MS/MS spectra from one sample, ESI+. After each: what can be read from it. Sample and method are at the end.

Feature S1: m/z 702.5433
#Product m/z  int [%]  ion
124.9986  3.1
135.1156  4.0  C10H15+
149.1330  3.5
184.0733  83.5  C5H15NO4P+
185.0765  3.3
265.2523  4.6  C18H33O+
266.2832  5.8  C18H36N+
279.2684  14.1  C19H35O+
308.2946  3.0
311.2552  3.6
313.2726  5.9  C19H37O3+
337.2736  24.6  C21H37O3+
338.2770  4.2
339.2894  100.0  C21H39O3+
340.2932  23.5
364.2616  14.6
365.2636  4.9
559.5119  4.0
561.5239  8.0  C37H69O3+
562.5245  3.6
563.5054  4.2  C36H67O4+
ID: Ion formula C39H77NO7P+; adduct and structure open. Likely class: Glycerophospholipids. Elutes at 9.8 min.

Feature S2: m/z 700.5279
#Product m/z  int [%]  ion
121.1008  3.1
135.1162  3.5
184.0733  19.1  C5H15NO4P+
263.2362  4.2  C18H31O+
266.2844  7.0  C18H36N+
279.2684  11.1  C19H35O+
280.2707  3.1
337.2736  100.0  C21H37O3+
338.2768  23.9
339.2889  29.0  C21H39O3+
340.2925  6.3
364.2611  18.0
365.2632  4.5
559.5087  9.4  C37H67O3+
560.5140  4.4
ID: Ion formula C39H75NO7P+; adduct and structure open. Likely class: Glycerophospholipids. Elutes at 9.9 min.

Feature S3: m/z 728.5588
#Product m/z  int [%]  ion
184.0730  100.0  C5H15NO4P+
185.0759  6.2
337.2735  25.2  C21H37O3+
338.2755  5.7
339.2888  10.5  C21H39O3+
340.2930  3.1
392.2956  3.5
587.5446  3.0
589.5197  3.5
728.5561  6.0  C41H79NO7P+ precursor
ID: Ion formula C41H79NO7P+; adduct and structure open. Likely class: Glycerophospholipids. Elutes at 9.9 min.

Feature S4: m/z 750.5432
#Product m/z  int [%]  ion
121.1008  5.7  C9H13+
131.0849  4.4  C10H11+
135.1171  4.6  C10H15+
145.1012  4.8  C11H13+
146.9819  5.0
184.0732  100.0  C5H15NO4P+
185.0757  12.8
186.0779  6.4
201.1637  4.8  C15H21+
227.2011  6.2  C14H27O2+
294.3159  7.2  C20H40N+
307.2997  12.9  C21H39O+
359.2574  87.4  C23H35O3+
360.2599  22.4
361.2708  17.4
387.2897  8.0  C25H39O3+
392.2918  21.5
609.5221  11.2
610.5264  6.0
611.5374  18.3  C41H71O3+
612.5457  4.8
750.5415  7.3
ID: Ion formula C43H77NO7P+; adduct and structure open. Likely class: Glycerophospholipids. Elutes at 10.1 min.

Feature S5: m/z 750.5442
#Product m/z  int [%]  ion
119.0863  3.9
121.1014  4.8  C9H13+
146.9817  9.0
184.0732  100.0  C5H15NO4P+
185.0774  15.1
186.0782  10.6
201.1650  4.2
294.3145  5.0  C20H40N+
307.2998  8.1  C21H39O+
359.2581  68.8  C23H35O3+
360.2616  19.1
361.2728  12.5  C23H37O3+
387.2884  5.3  C25H39O3+
392.2904  17.2  C20H43NO4P+
571.4709  4.0  C37H63O4+
609.5270  10.2  C41H69O3+
610.5326  4.8
611.5384  15.5  C41H71O3+
612.5421  5.7
695.4653  3.9
747.5953  4.0
750.5422  6.2  C43H77NO7P+ precursor
ID: Ion formula C43H77NO7P+; adduct and structure open. Likely class: Glycerophospholipids. Elutes at 10.1 min.

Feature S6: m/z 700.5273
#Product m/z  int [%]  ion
109.0990  5.4
121.1008  6.5  C9H13+
135.1191  3.7
184.0732  43.9  C5H15NO4P+
263.2367  4.2  C18H31O+
266.2838  5.4  C18H36N+
279.2657  14.0
280.2719  3.8
306.2795  3.5
337.2737  100.0  C21H37O3+
338.2756  27.9
339.2895  34.1  C21H39O3+
340.2916  7.1
364.2605  16.5  C18H39NO4P+
365.2660  5.1
559.5083  10.2  C37H67O3+
560.5139  4.8
561.5171  5.1
697.4423  39.6
697.9427  30.5
698.4465  15.2
698.9410  5.2
ID: Ion formula C39H75NO7P+; adduct and structure open. Likely class: Glycerophospholipids. Elutes at 10.1 min.

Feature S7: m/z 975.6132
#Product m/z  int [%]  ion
89.0592  1.7
133.0858  4.8
177.1109  2.4
184.0719  2.8  C9H12O4+•
199.1687  4.5  C12H23O2+
227.2013  24.0  C14H27O2+
228.2044  4.0
255.2311  16.9  C16H31O2+
256.2331  2.9
264.2698  1.6  C18H34N+
283.2636  26.3  C18H35O2+
284.2646  7.6
311.2931  6.1  C20H39O2+
437.2377  2.0  C20H37O10+
481.2594  2.2  C29H37O6+
525.2853  2.4
888.0665  4.0
888.5620  1.9
889.0636  1.6
973.1393  4.7
973.6390  6.9
975.6151  100.0  C53H87N2O14+ precursor
ID: 001, RAD, COC1CC2CCC(C)C(O)(O2)C(=O)C(=O)N2CCCCC2C(=O)OC(C(C)CC2CCC(OCCO)C(OC)C2)CC(=O)C(C)C=C(C)C(O)C(OC)C(=O)C(C)CC(C)C=CC=CC=C1C or a close isomer (C53H83NO14, [M+NH4]+). Elutes at 10.3 min.
Candidates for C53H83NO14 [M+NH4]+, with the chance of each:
- 001, RAD, COC1CC2CCC(C)C(O)(O2)C(=O)C(=O)N2CCCCC2C(=O)OC(C(C)CC2CCC(OCCO)C(OC)C2)CC(=O)C(C)C=C(C)C(O)C(OC)C(=O)C(C)CC(C)C=CC=CC=C1C 11%
- something else 89%

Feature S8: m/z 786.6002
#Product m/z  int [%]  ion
146.9815  10.2
184.0729  100.0  C5H15NO4P+
185.0759  7.2
578.5212  3.3
600.5020  4.7
603.5317  3.4
605.5509  4.1  C39H73O4+
724.4969  6.0
783.5715  12.0
784.5767  3.9
786.5993  8.9  C44H85NO8P+ precursor
ID: Ion formula C44H85NO8P+; adduct and structure open. Likely class: Glycerophospholipids. Elutes at 10.4 min.

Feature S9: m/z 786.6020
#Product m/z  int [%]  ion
146.9810  10.1
184.0732  100.0  C5H15NO4P+
185.0764  6.0
578.5237  3.7
600.5055  4.4
603.5351  3.4
605.5461  3.9
724.4958  6.3
783.5689  10.3
784.5753  5.1
786.6021  8.8  C44H85NO8P+ precursor
ID: Ion formula C44H85NO8P+; adduct and structure open. Likely class: Glycerophospholipids. Elutes at 10.6 min.

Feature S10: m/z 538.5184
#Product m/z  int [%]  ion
252.2682  10.6  C17H34N+
253.2740  3.0
264.2684  100.0  C18H34N+
265.2717  19.9
282.2796  17.0  C18H36NO+
ID: Fragments are those of a ceramide. Mass fits Cer 18:1;O2/16:0, C34H67NO3, as [M+H]+. Elutes at 11.4 min.

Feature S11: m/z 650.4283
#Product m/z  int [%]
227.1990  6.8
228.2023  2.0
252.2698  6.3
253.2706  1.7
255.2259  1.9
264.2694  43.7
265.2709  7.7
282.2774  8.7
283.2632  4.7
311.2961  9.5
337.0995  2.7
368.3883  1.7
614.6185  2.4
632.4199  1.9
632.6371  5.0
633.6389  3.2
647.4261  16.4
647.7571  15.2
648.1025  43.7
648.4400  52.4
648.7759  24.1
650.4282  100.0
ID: No confident match or formula. Elutes at 11.4 min.

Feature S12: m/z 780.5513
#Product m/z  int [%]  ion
86.0973  4.1  C5H12N+
146.9820  100.0  C2H5NaO4P+
164.9924  7.5  C2H7NaO5P+
184.0731  90.4
185.0753  5.1
265.2538  3.7
441.2393  4.2
465.2405  4.0
575.5049  21.1  C37H67O4+
576.5034  8.2
577.5204  25.2  C37H69O4+
578.5235  9.2
597.4886  46.5  C39H65O4+
598.4839  19.4
599.5027  26.4
600.5053  13.2  C33H72NNaO4P+
721.3879  3.1
721.4752  40.4  C39H71NaO8P+ (C3H9N lost)
722.4801  19.3
723.4908  46.1  C39H73NaO8P+ (C3H7N lost)
724.4938  11.4
780.5512  63.8  C42H80NNaO8P+ precursor
ID: Ion formula C42H80NNaO8P+; adduct and structure open. Likely class: Glycerophospholipids. Elutes at 11.5 min.

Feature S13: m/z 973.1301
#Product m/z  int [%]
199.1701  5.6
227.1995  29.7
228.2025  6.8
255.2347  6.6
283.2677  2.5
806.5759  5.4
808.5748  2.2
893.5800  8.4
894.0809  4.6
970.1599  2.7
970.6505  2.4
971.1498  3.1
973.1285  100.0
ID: Unknown. Elutes at 11.5 min.

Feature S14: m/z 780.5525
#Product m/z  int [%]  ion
86.0960  7.9  C5H12N+
146.9821  100.0  C2H5NaO4P+
164.9929  11.6  C2H7NaO5P+
184.0729  56.2
239.2381  4.3  C16H31O+
441.2380  4.0
465.2401  3.7
478.3294  4.2  C24H49NO6P+
575.5047  25.7  C37H67O4+
576.5060  10.7
577.5198  17.2  C37H69O4+
578.5234  13.1
597.4840  33.8
598.4911  25.4  C33H70NNaO4P+
599.5004  26.1
600.5021  9.1
721.4081  4.6
721.4776  52.4  C39H71NaO8P+ (C3H9N lost)
722.4825  20.5
723.4957  44.8
724.4990  17.6
780.5527  71.2  C42H80NNaO8P+ precursor
ID: Ion formula C42H80NNaO8P+; adduct and structure open. Likely class: Glycerophospholipids. Elutes at 12.2 min.

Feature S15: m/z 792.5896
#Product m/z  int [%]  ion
146.9808  29.9  C2H5NaO4P+
184.0732  100.0
307.2958  4.8  C19H40NaO+
587.5358  6.9
588.5377  4.0
609.5200  6.1
610.5278  4.1
649.5198  4.3
658.6088  11.2
659.6079  5.3
729.4780  5.3
730.4822  15.3
733.5153  35.4  C41H75NaO7P+ (C3H9N lost)
734.5142  13.3
789.5300  13.6
790.5310  5.9
792.5846  41.1  C44H84NNaO7P+ precursor
ID: Precursor ion composition C44H84NNaO7P+; no structure assigned. Elutes at 12.8 min.

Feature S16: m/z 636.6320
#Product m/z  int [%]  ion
250.2548  16.2
252.2659  8.3
264.2681  100.0  C18H34N+
265.2701  26.3
282.2785  25.8  C18H36NO+
283.2635  7.9  C18H35O2+
618.6122  10.9
633.4379  5.3
ID: Head-group and chain ions give ceramide: Cer 18:1;O2/23:0, C41H81NO3, [M+H]+. Elutes at 12.9 min.

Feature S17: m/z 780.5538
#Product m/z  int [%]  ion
86.0972  8.2  C5H12N+
146.9814  100.0  C2H5NaO4P+
164.9913  8.7  C2H7NaO5P+
184.0731  100.0
307.2981  4.4
387.2894  6.6  C25H39O3+
389.3048  27.3  C25H41O3+
390.3089  7.0
392.2916  7.4
575.5044  22.2  C37H67O4+
576.5092  10.2
577.5174  20.7
578.5206  5.6
597.4858  43.6
598.4887  16.4
599.5006  35.7
600.5043  11.1
721.4779  45.5  C39H71NaO8P+ (C3H9N lost)
722.4828  19.7
723.4907  44.6  C39H73NaO8P+ (C3H7N lost)
724.4968  14.6
780.5520  73.2  C42H80NNaO8P+ precursor
ID: Ion formula C42H80NNaO8P+; adduct and structure open. Likely class: Glycerophospholipids. Elutes at 13.1 min.

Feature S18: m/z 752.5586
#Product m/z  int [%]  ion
121.1020  3.9
135.1169  4.6  C10H15+
146.9809  7.7
184.0733  75.5  C5H15NO4P+
203.1790  9.4  C15H23+
269.2260  5.0  C20H29+
294.3156  8.0  C20H40N+
307.3003  16.7  C21H39O+
308.3033  3.9
330.2810  4.7
361.2739  100.0  C23H37O3+
362.2770  26.7
363.2853  8.5
392.2918  23.7
393.2954  4.7
466.3311  6.0  C23H49NO6P+
611.5385  12.3  C41H71O3+
612.5438  7.0  C37H75NO3P+
709.3812  9.3
709.5205  4.1
710.3901  3.8
752.5593  7.0  C43H79NO7P+ precursor
ID: Ion formula C43H79NO7P+; adduct and structure open. Likely class: Glycerophospholipids. Elutes at 13.1 min.

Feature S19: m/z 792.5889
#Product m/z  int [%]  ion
184.0730  100.0  C5H15NO4P+
185.0767  5.9
604.5356  4.9
605.5505  37.5  C39H73O4+
606.5527  14.2
792.5906  8.6  C46H83NO7P+ precursor
ID: Level 3: PC O-38:6 | C46H82NO7P | [M+H]+. Elutes at 13.2 min.

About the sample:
Source given for the study: food metagenome
MS platform: maXis
Extract: ethanol
Material: honey maple turkey
Method: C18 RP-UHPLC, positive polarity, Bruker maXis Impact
Data set: GFOP - Food - Plate5 meat
Repository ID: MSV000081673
